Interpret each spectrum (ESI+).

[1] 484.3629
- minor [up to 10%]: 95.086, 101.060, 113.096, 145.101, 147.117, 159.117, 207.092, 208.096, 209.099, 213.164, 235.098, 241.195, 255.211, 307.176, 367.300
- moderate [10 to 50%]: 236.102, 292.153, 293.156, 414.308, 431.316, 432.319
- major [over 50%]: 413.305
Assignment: Ion C27H50NO6+, likely [M+NH4]+ of C27H46O6; structure open. Class: Steroids and steroid derivatives. tR 4.5 min.
Annotated peaks: 95.086 C7H11+; 101.060 C5H9O2+; 113.096 C7H13O+; 145.101 C11H13+; 147.117 C11H15+; 159.117 C12H15+; 213.164 C16H21+; 241.195 C18H25+; 255.211 C19H27+; 367.300 C26H39O+; 413.305 C27H41O3+ loss of H9NO3; 431.316 C27H43O4+ loss of 2 H2O + NH3
Possible structures for C27H46O6 [M+NH4]+ (probability): CC(CCC(O)C(C)C(=O)O)C1CCC2C3C(O)CC4CC(O)CCC4(C)C3CC(O)C12C, p=13%; CC(CCCC(C)(O)C(=O)O)C1CCC2C3C(O)CC4CC(O)CCC4(C)C3CC(O)C12C, p=11%; CC(CCC(O)C(C)C(=O)O)C1C(O)CC2C3C(O)CC4CC(O)CCC4(C)C3CCC21C, p=3%; none of these, p=73%

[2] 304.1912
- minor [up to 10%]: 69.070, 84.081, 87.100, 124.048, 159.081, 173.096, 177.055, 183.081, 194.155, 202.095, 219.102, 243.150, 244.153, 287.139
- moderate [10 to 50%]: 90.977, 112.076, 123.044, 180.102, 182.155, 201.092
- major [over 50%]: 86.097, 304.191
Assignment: The ion is C18H26NO3+. tR 4.0 min.
Annotated peaks: 84.081 C5H10N+; 86.097 C5H12N+; 112.076 C6H10NO+; 123.044 C7H7O2+; 159.081 C11H11O+; 173.096 C12H13O+; 180.102 C10H14NO2+; 182.155 C11H20NO+; 201.092 C13H13O2+; 219.102 C13H15O3+ loss of C5H11N; 304.191 precursor

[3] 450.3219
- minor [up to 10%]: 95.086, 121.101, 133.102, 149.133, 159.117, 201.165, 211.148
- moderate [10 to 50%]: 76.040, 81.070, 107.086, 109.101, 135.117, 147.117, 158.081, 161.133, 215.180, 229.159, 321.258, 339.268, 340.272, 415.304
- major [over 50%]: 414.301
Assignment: Glycoursodeoxycholic acid, C26H43NO5, [M+H]+, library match (level 2). SMILES CC(CCC(=O)NCC(=O)O)C1CCC2C3C(O)CC4CC(O)CCC4(C)C3CCC12C Ambiguous: glycodeoxycholic acid (CC(CCC(=O)NCC(=O)O)C1CCC2C3CCC4CC(O)CCC4(C)C3CC(O)C12C) fits too. Class: Steroids and steroid derivatives. tR 4.4 min.
Annotated peaks: 76.040 C2H6NO2+; 81.070 C6H9+; 95.086 C7H11+; 107.086 C8H11+; 109.101 C8H13+; 121.101 C9H13+; 133.102 C10H13+; 135.117 C10H15+; 147.117 C11H15+; 149.133 C11H17+; 158.081 C7H12NO3+; 159.117 C12H15+; 161.133 C12H17+; 201.165 C15H21+; 211.148 C16H19+; 215.180 C16H23+; 229.159 C16H21O+; 321.258 C24H33+; 339.268 C24H35O+; 414.301 C26H40NO3+ loss of 2 H2O

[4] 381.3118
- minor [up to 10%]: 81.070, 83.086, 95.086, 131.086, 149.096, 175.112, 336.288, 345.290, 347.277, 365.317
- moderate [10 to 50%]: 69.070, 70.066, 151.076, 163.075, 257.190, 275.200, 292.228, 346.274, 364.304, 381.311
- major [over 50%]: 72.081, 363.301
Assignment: Ion C22H41N2O3+, likely [M+H]+ of C22H40N2O3; structure open. tR 4.0 min.
Annotated peaks: 69.070 C5H9+; 70.066 C4H8N+; 72.081 C4H10N+; 81.070 C6H9+; 83.086 C6H11+; 95.086 C7H11+; 131.086 C10H11+; 149.096 C10H13O+; 151.076 C9H11O2+; 163.075 C10H11O2+; 175.112 C12H15O+; 292.228 C18H30NO2+ loss of C4H11NO; 345.290 C22H37N2O+ loss of 2 H2O; 346.274 C22H36NO2+ loss of H2O + NH3; 363.301 C22H39N2O2+ loss of H2O; 381.311 precursor

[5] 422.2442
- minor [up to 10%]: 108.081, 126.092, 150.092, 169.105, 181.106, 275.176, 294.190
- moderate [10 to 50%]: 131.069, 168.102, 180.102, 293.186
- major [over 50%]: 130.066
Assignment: Ion C25H32N3O3+, likely [M+H]+ of C25H31N3O3; structure open. tR 4.2 min.
Annotated peaks: 108.081 C7H10N+; 130.066 C9H8N+; 168.102 C9H14NO2+; 180.102 C10H14NO2+; 293.186 C16H25N2O3+

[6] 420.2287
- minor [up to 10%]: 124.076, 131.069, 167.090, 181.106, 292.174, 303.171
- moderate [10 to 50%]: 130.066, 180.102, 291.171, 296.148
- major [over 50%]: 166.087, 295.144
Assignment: Best ion formula, uncertain: C25H30N3O3+. tR 4.2 min.
Annotated peaks: 130.066 C9H8N+; 166.087 C9H12NO2+; 180.102 C10H14NO2+; 291.171 C16H23N2O3+; 295.144 C18H19N2O2+; 303.171 C17H23N2O3+

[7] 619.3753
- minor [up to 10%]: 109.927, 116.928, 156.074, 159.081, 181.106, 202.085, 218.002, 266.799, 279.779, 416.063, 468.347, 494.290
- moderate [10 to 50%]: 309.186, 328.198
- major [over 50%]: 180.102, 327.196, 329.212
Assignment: Not annotated. tR 4.4 min.

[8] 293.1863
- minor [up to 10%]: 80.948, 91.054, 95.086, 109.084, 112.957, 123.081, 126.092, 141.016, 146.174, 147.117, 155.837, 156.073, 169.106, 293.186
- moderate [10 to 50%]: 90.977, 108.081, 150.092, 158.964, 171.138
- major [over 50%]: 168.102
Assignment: The ion is C16H25N2O3+. tR 4.3 min.
Annotated peaks: 91.054 C7H7+; 108.081 C7H10N+; 126.092 C7H12NO+; 150.092 C9H12NO+; 168.102 C9H14NO2+; 171.138 C10H19O2+; 293.186 precursor

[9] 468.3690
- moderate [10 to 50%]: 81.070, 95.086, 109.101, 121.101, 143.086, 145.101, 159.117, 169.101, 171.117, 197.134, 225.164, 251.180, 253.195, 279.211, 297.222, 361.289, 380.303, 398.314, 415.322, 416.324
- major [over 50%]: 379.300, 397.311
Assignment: Ion C27H50NO5+, likely [M+NH4]+ of C27H46O5; structure open. Class: Steroids and steroid derivatives. tR 4.1 min.
Annotated peaks: 81.070 C6H9+; 95.086 C7H11+; 109.101 C8H13+; 121.101 C9H13+; 143.086 C11H11+; 145.101 C11H13+; 159.117 C12H15+; 169.101 C13H13+; 171.117 C13H15+; 197.134 C15H17+; 225.164 C17H21+; 251.180 C19H23+; 253.195 C19H25+; 379.300 C27H39O+ loss of H11NO4; 397.311 C27H41O2+ loss of H9NO3; 415.322 C27H43O3+ loss of 2 H2O + NH3

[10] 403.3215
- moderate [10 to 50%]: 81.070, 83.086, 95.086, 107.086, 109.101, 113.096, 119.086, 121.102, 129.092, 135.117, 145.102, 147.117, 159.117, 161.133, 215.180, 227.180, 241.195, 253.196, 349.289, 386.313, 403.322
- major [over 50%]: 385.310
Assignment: The ion is C26H43O3+. tR 4.2 min.
Annotated peaks: 81.070 C6H9+; 83.086 C6H11+; 95.086 C7H11+; 107.086 C8H11+; 109.101 C8H13+; 113.096 C7H13O+; 119.086 C9H11+; 121.102 C9H13+; 129.092 C7H13O2+; 135.117 C10H15+; 145.102 C11H13+; 147.117 C11H15+; 159.117 C12H15+; 161.133 C12H17+; 215.180 C16H23+; 227.180 C17H23+; 241.195 C18H25+; 349.289 C26H37+ loss of 3 H2O; 385.310 C26H41O2+ loss of H2O; 403.322 precursor

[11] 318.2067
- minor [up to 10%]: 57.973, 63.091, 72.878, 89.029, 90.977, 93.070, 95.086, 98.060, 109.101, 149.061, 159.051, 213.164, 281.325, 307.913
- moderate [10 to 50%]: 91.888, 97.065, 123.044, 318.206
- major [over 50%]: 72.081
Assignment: The ion is C19H28NO3+. tR 4.4 min.
Annotated peaks: 72.081 C4H10N+; 93.070 C7H9+; 95.086 C7H11+; 97.065 C6H9O+; 98.060 C5H8NO+; 109.101 C8H13+; 123.044 C7H7O2+; 149.061 C9H9O2+; 213.164 C16H21+; 318.206 precursor

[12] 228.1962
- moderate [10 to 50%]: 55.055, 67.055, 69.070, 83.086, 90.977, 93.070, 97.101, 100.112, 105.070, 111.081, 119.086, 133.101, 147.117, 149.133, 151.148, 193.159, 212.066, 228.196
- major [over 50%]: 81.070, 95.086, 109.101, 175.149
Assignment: The ion is C13H26NO2+. tR 4.1 min.
Annotated peaks: 55.055 C4H7+; 67.055 C5H7+; 69.070 C5H9+; 81.070 C6H9+; 83.086 C6H11+; 93.070 C7H9+; 95.086 C7H11+; 97.101 C7H13+; 100.112 C6H14N+; 105.070 C8H9+; 109.101 C8H13+; 111.081 C7H11O+; 119.086 C9H11+; 133.101 C10H13+ loss of C3H13NO2; 147.117 C11H15+ loss of C2H11NO2; 149.133 C11H17+ loss of C2H9NO2; 151.148 C11H19+ loss of C2H7NO2; 175.149 C13H19+ loss of 2 H2O + NH3; 193.159 C13H21O+ loss of H2O + NH3; 228.196 precursor

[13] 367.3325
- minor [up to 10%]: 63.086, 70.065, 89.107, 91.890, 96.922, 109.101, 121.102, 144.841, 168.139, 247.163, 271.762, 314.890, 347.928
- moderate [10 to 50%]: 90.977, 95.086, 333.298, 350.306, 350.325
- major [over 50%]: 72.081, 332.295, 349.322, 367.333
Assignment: The ion is C22H43N2O2+. tR 4.1 min.
Annotated peaks: 70.065 C4H8N+; 72.081 C4H10N+; 89.107 C4H13N2+; 95.086 C7H11+; 109.101 C8H13+; 121.102 C9H13+; 168.139 C10H18NO+; 332.295 C22H38NO+ loss of H2O + NH3; 349.322 C22H41N2O+ loss of H2O; 350.306 C22H40NO2+ loss of NH3; 367.333 precursor

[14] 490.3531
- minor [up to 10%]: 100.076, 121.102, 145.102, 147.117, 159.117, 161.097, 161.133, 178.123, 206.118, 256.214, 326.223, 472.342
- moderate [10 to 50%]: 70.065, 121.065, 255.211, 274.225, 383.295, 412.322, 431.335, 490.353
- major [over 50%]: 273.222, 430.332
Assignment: The ion is C29H48NO5+. Class: Steroids and steroid derivatives. tR 4.0 min.
Annotated peaks: 70.065 C4H8N+; 100.076 C5H10NO+; 121.065 C8H9O+; 121.102 C9H13+; 145.102 C11H13+; 147.117 C11H15+; 159.117 C12H15+; 161.097 C11H13O+; 161.133 C12H17+; 178.123 C11H16NO+; 206.118 C12H16NO2+; 255.211 C19H27+; 273.222 C19H29O+; 383.295 C26H39O2+; 412.322 C27H42NO2+ loss of C2H6O3; 430.332 C27H44NO3+ loss of C2H4O2; 472.342 C29H46NO4+ loss of H2O; 490.353 precursor

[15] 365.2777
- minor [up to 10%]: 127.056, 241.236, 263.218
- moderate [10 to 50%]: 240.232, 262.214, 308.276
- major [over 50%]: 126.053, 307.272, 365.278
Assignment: [M+Na]+ of C19H38N2O3: Lauramidopropyl betaine, CCCCCCCCCCCC(=O)NCCC[N+](C)(C)CC(=O)[O-], or an isomer much like it. Class: Carboxylic acids and derivatives. tR 4.2 min.
Annotated peaks: 126.053 C4H9NNaO2+; 240.232 C15H30NO+; 262.214 C15H29NNaO+; 307.272 C17H36N2NaO+ loss of C2H2O2; 365.278 precursor
Possible structures for C19H38N2O3 [M+Na]+ (probability): Lauramidopropyl betaine, CCCCCCCCCCCC(=O)NCCC[N+](C)(C)CC(=O)[O-], p=93%; none of these, p=7%

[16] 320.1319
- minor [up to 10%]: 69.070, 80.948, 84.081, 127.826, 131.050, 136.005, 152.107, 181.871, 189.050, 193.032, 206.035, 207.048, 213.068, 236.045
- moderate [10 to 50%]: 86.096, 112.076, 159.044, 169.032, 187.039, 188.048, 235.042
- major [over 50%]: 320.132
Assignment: Ion C17H22NO3S+, likely [M+H]+ of C17H21NO3S; structure open. tR 4.0 min.
Annotated peaks: 69.070 C5H9+; 84.081 C5H10N+; 86.096 C5H12N+; 112.076 C6H10NO+; 131.050 C9H7O+; 152.107 C9H14NO+; 159.044 C10H7O2+; 169.032 C8H9O2S+; 187.039 C11H7O3+; 188.048 C11H8O3+•; 193.032 C10H9O2S+; 207.048 C11H11O2S+; 235.042 C12H11O3S+ loss of C5H11N; 320.132 precursor

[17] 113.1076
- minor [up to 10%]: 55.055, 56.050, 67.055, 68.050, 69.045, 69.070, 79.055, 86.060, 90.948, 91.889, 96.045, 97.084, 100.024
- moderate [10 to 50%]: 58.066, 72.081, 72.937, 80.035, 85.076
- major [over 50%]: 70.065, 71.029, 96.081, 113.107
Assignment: The ion is C6H13N2+. tR 4.3 min.
Annotated peaks: 55.055 C4H7+ loss of C2H6N2; 56.050 C3H6N+ loss of C3H7N; 58.066 C3H8N+ loss of C3H5N; 67.055 C5H7+ loss of CH6N2; 68.050 C4H6N+ loss of C2H7N; 69.045 C3H5N2+ loss of C3H8; 69.070 C5H9+ loss of CH4N2; 70.065 C4H8N+ loss of C2H5N; 72.081 C4H10N+ loss of C2H3N; 85.076 C4H9N2+ loss of C2H4; 96.081 C6H10N+ loss of NH3; 113.107 precursor

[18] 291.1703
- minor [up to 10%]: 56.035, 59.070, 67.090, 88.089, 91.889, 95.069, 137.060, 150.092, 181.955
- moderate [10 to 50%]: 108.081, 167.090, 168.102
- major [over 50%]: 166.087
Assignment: Best ion formula, uncertain: C16H23N2O3+. May be an in-source fragment. tR 4.2 min.
Annotated peaks: 108.081 C7H10N+; 137.060 C8H9O2+; 150.092 C9H12NO+; 166.087 C9H12NO2+; 168.102 C9H14NO2+

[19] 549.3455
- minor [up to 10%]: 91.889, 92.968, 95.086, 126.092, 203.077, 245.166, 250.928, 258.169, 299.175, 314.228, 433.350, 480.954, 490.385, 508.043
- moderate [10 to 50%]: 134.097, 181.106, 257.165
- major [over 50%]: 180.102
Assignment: No annotation. tR 4.4 min.

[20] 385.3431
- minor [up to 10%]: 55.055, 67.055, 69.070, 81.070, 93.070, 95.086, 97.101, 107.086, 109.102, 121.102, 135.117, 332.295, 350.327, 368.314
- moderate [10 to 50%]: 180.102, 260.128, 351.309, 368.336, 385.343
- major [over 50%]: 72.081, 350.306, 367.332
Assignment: Ion C22H45N2O3+, likely [M+H]+ of C22H44N2O3; structure open. tR 4.1 min.
Annotated peaks: 67.055 C5H7+; 72.081 C4H10N+; 81.070 C6H9+; 93.070 C7H9+; 95.086 C7H11+; 109.102 C8H13+; 121.102 C9H13+; 135.117 C10H15+; 180.102 C10H14NO2+; 332.295 C22H38NO+ loss of 2 H2O + NH3; 350.306 C22H40NO2+ loss of H2O + NH3; 367.332 C22H43N2O2+ loss of H2O; 385.343 precursor

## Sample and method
Sample origin: Homo sapiens
MS platform: Q Exactive
Preparation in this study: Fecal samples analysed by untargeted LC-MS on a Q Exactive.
Material: feces
Clinical group: inflammatory bowel disease
Study: IBD Stool Samples Metabolomics
